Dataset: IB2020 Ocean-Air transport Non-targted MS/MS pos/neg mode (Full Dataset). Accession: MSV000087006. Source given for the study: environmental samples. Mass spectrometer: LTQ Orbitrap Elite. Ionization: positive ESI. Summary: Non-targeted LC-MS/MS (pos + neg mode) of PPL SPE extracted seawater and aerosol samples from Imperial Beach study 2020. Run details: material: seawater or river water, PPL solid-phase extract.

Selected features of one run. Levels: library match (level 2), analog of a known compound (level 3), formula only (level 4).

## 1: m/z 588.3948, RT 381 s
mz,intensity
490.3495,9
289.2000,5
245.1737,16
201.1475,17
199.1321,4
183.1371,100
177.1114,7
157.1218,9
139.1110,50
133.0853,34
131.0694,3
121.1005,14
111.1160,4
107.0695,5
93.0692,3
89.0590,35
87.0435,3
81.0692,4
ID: Ion C27H58NO12+, likely [M+NH4]+ of C27H54O12; structure open.
Peaks:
- 89.0590: C4H9O2+
- 107.0695: C4H11O3+
- 121.1005: C9H13+
- 133.0853: C6H13O3+
- 139.1110: C9H15O+
- 157.1218: C9H17O2+
- 177.1114: C8H17O4+
- 183.1371: C11H19O2+
- 201.1475: C11H21O3+
- 245.1737: C13H25O4+
- 289.2000: C15H29O5+

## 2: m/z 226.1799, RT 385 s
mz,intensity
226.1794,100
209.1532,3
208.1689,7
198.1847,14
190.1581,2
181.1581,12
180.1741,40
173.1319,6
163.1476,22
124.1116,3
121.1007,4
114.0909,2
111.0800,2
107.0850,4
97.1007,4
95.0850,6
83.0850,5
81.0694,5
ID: The ion is C13H24NO2+.
Peaks:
- 81.0694: C6H9+
- 83.0850: C6H11+
- 95.0850: C7H11+
- 97.1007: C7H13+
- 107.0850: C8H11+
- 111.0800: C7H11O+
- 114.0909: C6H12NO+
- 121.1007: C9H13+
- 124.1116: C8H14N+
- 163.1476: C12H19+ (loss of CH5NO2)
- 173.1319: C13H17+ (loss of 2 H2O + NH3)
- 180.1741: C12H22N+ (loss of CH2O2)
- 181.1581: C12H21O+ (loss of CH3NO)
- 190.1581: C13H20N+ (loss of 2 H2O)
- 198.1847: C12H24NO+ (loss of CO)
- 208.1689: C13H22NO+ (loss of H2O)
- 209.1532: C13H21O2+ (loss of NH3)
- 226.1794: precursor

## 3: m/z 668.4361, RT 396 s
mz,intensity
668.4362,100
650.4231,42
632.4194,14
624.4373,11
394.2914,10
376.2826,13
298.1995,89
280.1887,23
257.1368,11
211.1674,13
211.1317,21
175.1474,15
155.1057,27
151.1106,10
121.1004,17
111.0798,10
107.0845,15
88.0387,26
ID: The ion is C36H62NO10+.
Peaks:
- 88.0387: C3H6NO2+
- 107.0845: C8H11+
- 111.0798: C7H11O+
- 121.1004: C9H13+
- 151.1106: C10H15O+
- 155.1057: C9H15O2+
- 175.1474: C13H19+
- 211.1317: C12H19O3+
- 211.1674: C13H23O2+
- 257.1368: C13H21O5+
- 280.1887: C16H26NO3+
- 298.1995: C16H28NO4+
- 376.2826: C23H38NO3+
- 650.4231: C36H60NO9+ (loss of H2O)
- 668.4362: precursor

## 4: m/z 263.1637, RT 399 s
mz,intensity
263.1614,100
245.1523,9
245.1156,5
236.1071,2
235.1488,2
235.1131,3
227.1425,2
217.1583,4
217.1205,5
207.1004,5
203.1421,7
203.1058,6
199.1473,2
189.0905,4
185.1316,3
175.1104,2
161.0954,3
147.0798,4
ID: Ion C16H23O3+, likely [M+H]+ of C16H22O3; structure open.
Peaks:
- 147.0798: C10H11O+
- 161.0954: C11H13O+
- 175.1104: C12H15O+ (loss of C4H8O2)
- 185.1316: C14H17+ (loss of C2H6O3)
- 189.0905: C12H13O2+ (loss of C4H10O)
- 199.1473: C15H19+ (loss of CH2O2 + H2O)
- 203.1058: C13H15O2+ (loss of C3H8O)
- 203.1421: C14H19O+ (loss of C2H4O2)
- 207.1004: C12H15O3+ (loss of C4H8)
- 217.1205: C14H17O2+ (loss of C2H6O)
- 217.1583: C15H21O+ (loss of CH2O2)
- 227.1425: C16H19O+ (loss of 2 H2O)
- 245.1523: C16H21O2+ (loss of H2O)
- 263.1614: precursor

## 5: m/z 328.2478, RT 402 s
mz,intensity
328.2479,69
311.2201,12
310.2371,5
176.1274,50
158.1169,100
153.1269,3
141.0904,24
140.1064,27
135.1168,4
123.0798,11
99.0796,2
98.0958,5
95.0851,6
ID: C18H33NO4, [M+H]+: CC(C)CC1NC(=O)CCCCCCCC(C)OC(=O)CC1O or an isomer (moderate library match).
Peaks:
- 123.0798: C8H11O+
- 135.1168: C10H15+
- 140.1064: C8H14NO+
- 158.1169: C8H16NO2+
- 176.1274: C8H18NO3+
- 310.2371: C18H32NO3+ (loss of H2O)
- 328.2479: precursor

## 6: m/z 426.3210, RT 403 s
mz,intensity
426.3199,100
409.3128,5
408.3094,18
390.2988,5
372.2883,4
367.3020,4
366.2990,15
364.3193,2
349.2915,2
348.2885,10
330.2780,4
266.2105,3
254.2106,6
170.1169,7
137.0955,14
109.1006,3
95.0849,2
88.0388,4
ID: Ion C24H44NO5+, likely [M+H]+ of C24H43NO5; structure open.
Peaks:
- 88.0388: C3H6NO2+
- 95.0849: C7H11+
- 109.1006: C8H13+
- 137.0955: C9H13O+
- 170.1169: C9H16NO2+
- 254.2106: C15H28NO2+
- 266.2105: C16H28NO2+
- 330.2780: C22H36NO+ (loss of C2H8O4)
- 348.2885: C22H38NO2+ (loss of C2H6O3)
- 364.3193: C23H42NO2+ (loss of CH2O3)
- 366.2990: C22H40NO3+ (loss of C2H4O2)
- 372.2883: C24H38NO2+ (loss of 3 H2O)
- 390.2988: C24H40NO3+ (loss of 2 H2O)
- 408.3094: C24H42NO4+ (loss of H2O)
- 426.3199: precursor

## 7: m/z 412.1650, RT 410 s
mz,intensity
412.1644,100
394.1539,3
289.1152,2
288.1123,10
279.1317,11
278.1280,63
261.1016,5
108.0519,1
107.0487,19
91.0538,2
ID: Coelenteramide, C25H21N3O3, [M+H]+, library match (level 2). SMILES OC(Cc1ccc(O)cc1)=Nc1ncc(-c2ccc(O)cc2)nc1Cc1ccccc1.
Peaks:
- 91.0538: C7H7+ benzyl/tropylium
- 107.0487: C7H7O+ hydroxybenzyl
- 261.1016: C17H13N2O+ from *c1ncc(-c2ccc(O)cc2)nc1Cc1ccccc1
- 278.1280: C17H16N3O+
- 288.1123: C18H14N3O+
- 394.1539: C25H20N3O2+ (loss of H2O)
- 412.1644: precursor

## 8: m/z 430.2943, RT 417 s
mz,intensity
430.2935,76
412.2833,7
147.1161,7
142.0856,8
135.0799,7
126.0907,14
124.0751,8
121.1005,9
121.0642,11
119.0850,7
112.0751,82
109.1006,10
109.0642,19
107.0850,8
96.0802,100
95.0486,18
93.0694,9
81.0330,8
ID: The ion is C26H40NO4+.
Peaks:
- 81.0330: C5H5O+
- 93.0694: C7H9+
- 95.0486: C6H7O+
- 96.0802: C6H10N+
- 107.0850: C8H11+
- 109.0642: C7H9O+
- 109.1006: C8H13+
- 112.0751: C6H10NO+
- 119.0850: C9H11+
- 121.0642: C8H9O+
- 121.1005: C9H13+
- 124.0751: C7H10NO+
- 126.0907: C7H12NO+
- 135.0799: C9H11O+
- 142.0856: C7H12NO2+
- 147.1161: C11H15+
- 412.2833: C26H38NO3+ (loss of H2O)
- 430.2935: precursor

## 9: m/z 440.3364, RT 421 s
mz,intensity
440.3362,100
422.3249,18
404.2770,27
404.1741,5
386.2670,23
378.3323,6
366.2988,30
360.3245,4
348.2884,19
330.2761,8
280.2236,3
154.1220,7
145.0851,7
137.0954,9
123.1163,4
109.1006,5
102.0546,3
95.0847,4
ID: The ion is C25H46NO5+.
Peaks:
- 95.0847: C7H11+
- 102.0546: C4H8NO2+
- 109.1006: C8H13+
- 123.1163: C9H15+
- 137.0954: C9H13O+
- 145.0851: C7H13O3+
- 154.1220: C9H16NO+
- 348.2884: C22H38NO2+ (loss of C3H8O3)
- 360.3245: C24H42NO+ (loss of CH4O4)
- 366.2988: C22H40NO3+ (loss of C3H6O2)
- 422.3249: C25H44NO4+ (loss of H2O)
- 440.3362: precursor

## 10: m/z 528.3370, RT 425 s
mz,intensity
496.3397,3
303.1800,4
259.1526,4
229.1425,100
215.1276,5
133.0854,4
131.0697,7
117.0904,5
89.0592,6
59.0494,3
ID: Ion C24H50NO11+, likely [M+NH4]+ of C24H46O11; structure open.
Peaks:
- 89.0592: C4H9O2+
- 117.0904: C6H13O2+
- 131.0697: C6H11O3+
- 133.0854: C6H13O3+
- 215.1276: C11H19O4+
- 229.1425: C12H21O4+

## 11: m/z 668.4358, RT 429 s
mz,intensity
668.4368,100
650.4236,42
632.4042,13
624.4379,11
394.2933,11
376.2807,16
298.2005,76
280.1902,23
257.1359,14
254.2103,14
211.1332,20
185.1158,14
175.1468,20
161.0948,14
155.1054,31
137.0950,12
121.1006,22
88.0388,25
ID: The ion is C36H62NO10+.
Peaks:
- 88.0388: C3H6NO2+
- 121.1006: C9H13+
- 137.0950: C9H13O+
- 155.1054: C9H15O2+
- 161.0948: C11H13O+
- 175.1468: C13H19+
- 185.1158: C10H17O3+
- 254.2103: C15H28NO2+
- 280.1902: C16H26NO3+
- 298.2005: C16H28NO4+
- 394.2933: C23H40NO4+
- 650.4236: C36H60NO9+ (loss of H2O)
- 668.4368: precursor

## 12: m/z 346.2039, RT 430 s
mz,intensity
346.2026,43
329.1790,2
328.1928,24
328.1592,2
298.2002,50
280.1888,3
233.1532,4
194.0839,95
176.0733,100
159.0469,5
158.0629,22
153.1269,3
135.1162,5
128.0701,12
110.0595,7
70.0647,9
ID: Tentative composition C17H32NO4S+.
Peaks:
- 70.0647: C4H8N+
- 110.0595: C6H8NO+
- 128.0701: C6H10NO2+
- 135.1162: C10H15+
- 158.0629: C7H12NOS+
- 159.0469: C7H11O2S+
- 176.0733: C7H14NO2S+
- 194.0839: C7H16NO3S+
- 298.2002: C16H28NO4+ (loss of CH4S)
- 328.1928: C17H30NO3S+ (loss of H2O)
- 346.2026: precursor

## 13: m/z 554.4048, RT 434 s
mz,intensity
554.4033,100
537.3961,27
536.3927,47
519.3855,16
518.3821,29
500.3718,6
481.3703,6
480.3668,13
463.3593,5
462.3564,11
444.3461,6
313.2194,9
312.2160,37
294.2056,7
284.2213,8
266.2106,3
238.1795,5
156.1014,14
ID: Ion C31H56NO7+, likely [M+H]+ of C31H55NO7; structure open.
Peaks:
- 156.1014: C8H14NO2+
- 238.1795: C14H24NO2+
- 266.2106: C16H28NO2+
- 284.2213: C16H30NO3+
- 294.2056: C17H28NO3+
- 312.2160: C17H30NO4+
- 444.3461: C28H46NO3+
- 462.3564: C28H48NO4+ (loss of C3H8O3)
- 480.3668: C28H50NO5+ (loss of C3H6O2)
- 500.3718: C31H50NO4+ (loss of 3 H2O)
- 518.3821: C31H52NO5+ (loss of 2 H2O)
- 536.3927: C31H54NO6+ (loss of H2O)
- 554.4033: precursor

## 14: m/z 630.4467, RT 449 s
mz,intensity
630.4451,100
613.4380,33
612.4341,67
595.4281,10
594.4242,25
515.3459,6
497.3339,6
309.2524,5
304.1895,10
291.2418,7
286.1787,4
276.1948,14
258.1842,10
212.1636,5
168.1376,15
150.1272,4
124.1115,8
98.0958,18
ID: The ion is C36H60N3O6+.
Peaks:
- 98.0958: C6H12N+
- 124.1115: C8H14N+
- 150.1272: C10H16N+
- 168.1376: C10H18NO+
- 212.1636: C12H22NO2+
- 258.1842: C17H24NO+
- 276.1948: C17H26NO2+
- 286.1787: C18H24NO2+
- 291.2418: C18H31N2O+
- 304.1895: C18H26NO3+
- 309.2524: C18H33N2O2+
- 497.3339: C30H45N2O4+
- 515.3459: C30H47N2O5+
- 594.4242: C36H56N3O4+ (loss of 2 H2O)
- 612.4341: C36H58N3O5+ (loss of H2O)
- 630.4451: precursor

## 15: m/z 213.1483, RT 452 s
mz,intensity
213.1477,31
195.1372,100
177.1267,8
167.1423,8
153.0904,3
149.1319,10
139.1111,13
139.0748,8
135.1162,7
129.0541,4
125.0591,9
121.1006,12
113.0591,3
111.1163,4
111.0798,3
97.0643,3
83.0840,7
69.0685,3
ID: Ion C12H21O3+, likely [M+H]+ of C12H20O3; structure open.
Peaks:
- 121.1006: C9H13+ (loss of C3H8O3)
- 125.0591: C7H9O2+ (loss of C5H12O)
- 129.0541: C6H9O3+ (loss of C6H12)
- 135.1162: C10H15+ (loss of C2H6O3)
- 139.0748: C8H11O2+ (loss of C4H10O)
- 139.1111: C9H15O+ (loss of C3H6O2)
- 149.1319: C11H17+ (loss of CH2O2 + H2O)
- 167.1423: C11H19O+ (loss of CH2O2)
- 177.1267: C12H17O+ (loss of 2 H2O)
- 195.1372: C12H19O2+ (loss of H2O)
- 213.1477: precursor

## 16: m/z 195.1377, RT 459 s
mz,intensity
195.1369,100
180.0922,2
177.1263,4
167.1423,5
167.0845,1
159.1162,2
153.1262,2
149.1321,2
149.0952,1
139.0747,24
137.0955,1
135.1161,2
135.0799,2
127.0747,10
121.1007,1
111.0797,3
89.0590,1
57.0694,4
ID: The ion is C12H19O2+.
Peaks:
- 57.0694: C4H9+
- 111.0797: C7H11O+ (loss of C5H8O)
- 121.1007: C9H13+ (loss of C3H6O2)
- 127.0747: C7H11O2+ (loss of C5H8)
- 135.0799: C9H11O+ (loss of C3H8O)
- 135.1161: C10H15+ (loss of C2H4O2)
- 137.0955: C9H13O+ (loss of C3H6O)
- 139.0747: C8H11O2+ (loss of C4H8)
- 149.0952: C10H13O+ (loss of C2H6O)
- 149.1321: C11H17+ (loss of CH2O2)
- 153.1262: C10H17O+ (loss of C2H2O)
- 159.1162: C12H15+ (loss of 2 H2O)
- 167.1423: C11H19O+ (loss of CO)
- 177.1263: C12H17O+ (loss of H2O)
- 195.1369: precursor

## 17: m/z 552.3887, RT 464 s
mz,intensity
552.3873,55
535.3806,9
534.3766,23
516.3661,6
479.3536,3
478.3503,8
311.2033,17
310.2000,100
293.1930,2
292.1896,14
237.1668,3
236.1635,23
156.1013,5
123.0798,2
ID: Tentative composition C31H54NO7+.
Peaks:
- 156.1013: C8H14NO2+
- 236.1635: C14H22NO2+
- 292.1896: C17H26NO3+
- 310.2000: C17H28NO4+
- 478.3503: C28H48NO5+ (loss of C3H6O2)
- 516.3661: C31H50NO5+ (loss of 2 H2O)
- 534.3766: C31H52NO6+ (loss of H2O)
- 552.3873: precursor

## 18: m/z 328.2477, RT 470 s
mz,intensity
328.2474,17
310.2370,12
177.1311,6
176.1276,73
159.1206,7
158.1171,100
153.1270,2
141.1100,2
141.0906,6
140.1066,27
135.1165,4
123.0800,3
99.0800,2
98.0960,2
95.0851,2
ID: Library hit: CC(C)CC1NC(=O)CCCCCCCC(C)OC(=O)CC1O; C18H33NO4; [M+H]+.
Peaks:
- 123.0800: C8H11O+
- 135.1165: C10H15+
- 140.1066: C8H14NO+
- 158.1171: C8H16NO2+
- 176.1276: C8H18NO3+
- 310.2370: C18H32NO3+ (loss of H2O)
- 328.2474: precursor

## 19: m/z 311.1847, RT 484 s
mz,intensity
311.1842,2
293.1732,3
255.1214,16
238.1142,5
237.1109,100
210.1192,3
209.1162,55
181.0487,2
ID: Tentative composition C17H27O5+.
Peaks:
- 209.1162: C12H17O3+
- 237.1109: C13H17O4+ (loss of C4H10O)
- 255.1214: C13H19O5+ (loss of C4H8)
- 311.1842: precursor

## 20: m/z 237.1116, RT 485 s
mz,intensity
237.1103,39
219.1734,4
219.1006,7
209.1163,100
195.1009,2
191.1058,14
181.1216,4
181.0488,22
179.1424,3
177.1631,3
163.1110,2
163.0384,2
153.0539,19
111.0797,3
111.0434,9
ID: The ion is C13H17O4+. Co-elutes with 19, which gives this ion as a fragment: possibly formed in the source.
Peaks:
- 111.0434: C6H7O2+
- 153.0539: C8H9O3+ (loss of C5H8O)
- 181.0488: C9H9O4+ (loss of C4H8)
- 191.1058: C12H15O2+ (loss of CH2O2)
- 209.1163: C12H17O3+ (loss of CO)
- 219.1006: C13H15O3+ (loss of H2O)
- 237.1103: precursor
